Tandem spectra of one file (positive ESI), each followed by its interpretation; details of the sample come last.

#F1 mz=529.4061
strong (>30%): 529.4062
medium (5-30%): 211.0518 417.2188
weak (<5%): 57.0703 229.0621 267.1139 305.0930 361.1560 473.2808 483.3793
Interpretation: Not annotated. It comes off at 351 s.

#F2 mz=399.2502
strong (>30%): 57.0703 [C4H9+] 101.0960 [C6H13O+] 199.0728 [C6H16O5P+] 299.1610 [C12H28O6P+ (loss of C6H12O)] 399.2506 [C18H40O7P+ (precursor)]
medium (5-30%): 55.0547 [C4H7+] 83.0856 [C6H11+] 98.9841 [H4O4P+] 143.0103 [C2H8O5P+]
weak (<5%): 59.0496 [C3H7O+]
Interpretation: Level 2: Tri(butoxyethyl)phosphate | C18H39O7P | [M+H]+ | CCCCOCCOP(=O)(OCCOCCCC)OCCOCCCC. Class: Organic acids and derivatives / Organic phosphoric acids and derivatives. It comes off at 317 s.

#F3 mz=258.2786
strong (>30%): 240.2684 [C16H34N+ (loss of H2O)] 258.2787 [C16H36NO+ (precursor)]
medium (5-30%): 55.0547 [C4H7+] 69.0701 [C5H9+ (loss of C11H27NO)] 83.0856 [C6H11+ (loss of C10H25NO)] 97.1011 [C7H13+ (loss of C9H23NO)]
weak (<5%): 57.0703 [C4H9+]
Interpretation: Likely formula C16H35NO ([M+H]+, ion C16H36NO+). Estimated probability 0.99. It comes off at 243 s.
Possible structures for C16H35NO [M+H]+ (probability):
1-aminohexadecan-2-ol, CCCCCCCCCCCCCCC(O)CN (22%)
CCCCCCCCCCCCC(O)CCCN (in silico) (3%)
none of these (75%)

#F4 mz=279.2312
strong (>30%): 95.0855 [C7H11+ (loss of C11H20O2)] 279.2314 [C18H31O2+ (precursor)]
medium (5-30%): 57.0703 [C4H9+] 67.0545 [C5H7+] 81.0700 [C6H9+ (loss of C12H22O2)] 109.1012 [C8H13+ (loss of C10H18O2)] 121.1011 [C9H13+ (loss of C9H18O2)] 127.1116 [C8H15O+ (loss of C10H16O)] 135.1167 [C10H15+ (loss of C8H16O2)] 261.2209 [C18H29O+ (loss of H2O)]
Interpretation: The ion is C18H31O2+. Estimated probability 1.00. It comes off at 298 s.

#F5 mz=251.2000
strong (>30%): 81.0699 [C6H9+ (loss of C10H18O2)] 95.0854 [C7H11+ (loss of C9H16O2)] 251.2002 [C16H27O2+ (precursor)]
medium (5-30%): 67.0545 [C5H7+ (loss of C11H20O2)] 69.0701 [C5H9+ (loss of C11H18O2)] 93.0698 [C7H9+ (loss of C9H18O2)] 109.1011 [C8H13+ (loss of C8H14O2)] 121.1010 [C9H13+ (loss of C7H14O2)] 135.1166 [C10H15+ (loss of C6H12O2)] 233.1898 [C16H25O+ (loss of H2O)]
Interpretation: The ion is C16H27O2+. Estimated probability 1.00. It comes off at 251 s.

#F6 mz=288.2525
strong (>30%): 88.0756 [C4H10NO+] 106.0862 [C4H12NO2+ (loss of C12H22O)] 227.2005 [C14H27O2+ (loss of C2H7NO)] 288.2526 [C16H34NO3+ (precursor)]
medium (5-30%): 70.0653 [C4H8N+]
weak (<5%): 57.0703
Interpretation: C16H33NO3, seen as [M+H]+. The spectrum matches Lauryl diethanolamide, C(CCCCCCCCC)CC(=O)N(CCO)CCO (MSI level 2). The spectrum does not place double bonds or branches. It comes off at 289 s.

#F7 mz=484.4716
strong (>30%): 484.4720 [C30H62NO3+ (precursor)]
medium (5-30%): 88.0756 [C4H10NO+] 102.0913 [C5H12NO+] 228.2320 [C14H30NO+] 255.2315 [C16H31O2+] 256.2631 [C16H34NO+] 283.2625 [C18H35O2+]
weak (<5%): 57.0703 [C4H9+] 70.0653 [C4H8N+] 227.2004 [C14H27O2+]
Interpretation: Best ion formula, uncertain: C30H62NO3+. Estimated probability 0.75. It comes off at 433 s.

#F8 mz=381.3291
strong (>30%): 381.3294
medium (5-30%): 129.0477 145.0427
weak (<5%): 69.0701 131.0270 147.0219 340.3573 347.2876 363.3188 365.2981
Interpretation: No annotation. It comes off at 365 s.

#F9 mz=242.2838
strong (>30%): 242.2840 [C16H36N+ (precursor)]
medium (5-30%): 57.0703 [C4H9+ (loss of C12H27N)] 71.0857 [C5H11+ (loss of C11H25N)] 85.1012 [C6H13+ (loss of C10H23N)]
weak (<5%): 130.1589 142.1589 [C9H20N+ (loss of C7H16)] 184.2057 [C12H26N+ (loss of C4H10)] 186.2215 [C12H28N+ (loss of C4H8)]
Interpretation: The ion is C16H36N+. Class: Organonitrogen compounds. Estimated probability 0.99. It comes off at 425 s.

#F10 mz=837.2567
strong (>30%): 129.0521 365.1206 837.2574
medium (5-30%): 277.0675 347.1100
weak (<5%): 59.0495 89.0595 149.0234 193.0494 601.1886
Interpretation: No confident match or formula. It comes off at 260 s.

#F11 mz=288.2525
strong (>30%): 88.0756 [C4H10NO+] 106.0862 [C4H12NO2+ (loss of C12H22O)] 116.0705 [C5H10NO2+ (loss of C11H24O)] 288.2527 [C16H34NO3+ (precursor)]
medium (5-30%): 57.0703 [C4H9+] 70.0653 [C4H8N+] 71.0857 [C5H11+] 73.0286 [C3H5O2+] 102.0549 [C4H8NO2+ (loss of C12H26O)] 227.2005 [C14H27O2+ (loss of C2H7NO)]
Interpretation: Likely formula C16H33NO3 ([M+H]+, ion C16H34NO3+). Class: Carboxylic acids and derivatives. Estimated probability 0.84. It comes off at 270 s.

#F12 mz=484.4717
strong (>30%): 484.4721 [C30H62NO3+ (precursor)]
medium (5-30%): 88.0757 [C4H10NO+] 102.0913 [C5H12NO+] 200.2007 [C12H26NO+] 228.2321 [C14H30NO+] 255.2315 [C16H31O2+] 256.2631 [C16H34NO+] 283.2625 [C18H35O2+]
weak (<5%): 70.0653 [C4H8N+] 311.2935 [C20H39O2+ (loss of C10H23NO)]
Interpretation: Best ion formula, uncertain: C30H62NO3+. Estimated probability 0.75. It comes off at 442 s.

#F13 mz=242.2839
strong (>30%): 242.2840 [C16H36N+ (precursor)]
medium (5-30%): 57.0703 [C4H9+ (loss of C12H27N)] 71.0857 [C5H11+ (loss of C11H25N)] 85.1012 [C6H13+ (loss of C10H23N)]
Interpretation: The ion is C16H36N+. Estimated probability 1.00. It comes off at 315 s.

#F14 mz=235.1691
strong (>30%): 235.1692 [C15H23O2+ (precursor)]
medium (5-30%): 57.0703 [C4H9+ (loss of C11H14O2)] 179.1066 [C11H15O2+ (loss of C4H8)]
weak (<5%): 95.0491 [C6H7O+ (loss of C9H16O)] 123.0439 [C7H7O2+ (loss of C8H16)] 171.0328 179.0703 189.0433
Interpretation: The ion is C15H23O2+. Estimated probability 1.00. It comes off at 224 s.

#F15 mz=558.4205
strong (>30%): 59.0495 [C3H7O+] 117.0909 [C6H13O2+]
medium (5-30%): 57.0339 [C3H5O+] 175.1328 [C9H19O3+] 541.3941 [C27H57O10+ (loss of NH3)] 558.4210 [C27H60NO10+ (precursor)]
weak (<5%): 233.1745 [C12H25O4+] 447.3464
Interpretation: PPG (9), CC(O)COC(C)COC(C)COC(C)COC(C)COC(C)COC(C)COC(C)COC(C)CO; C27H56O10, [M+NH4]+. No standard was run. Estimated probability 0.96. It comes off at 245 s.
Possible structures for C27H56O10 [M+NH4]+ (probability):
PPG (9), CC(O)COC(C)COC(C)COC(C)COC(C)COC(C)COC(C)COC(C)COC(C)CO (96%)
none of these (4%)

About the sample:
Instrument: Q-Exactive
Sample metadata: run type: blank
Data set: Methylobacter Natural Product Discovery
Accession: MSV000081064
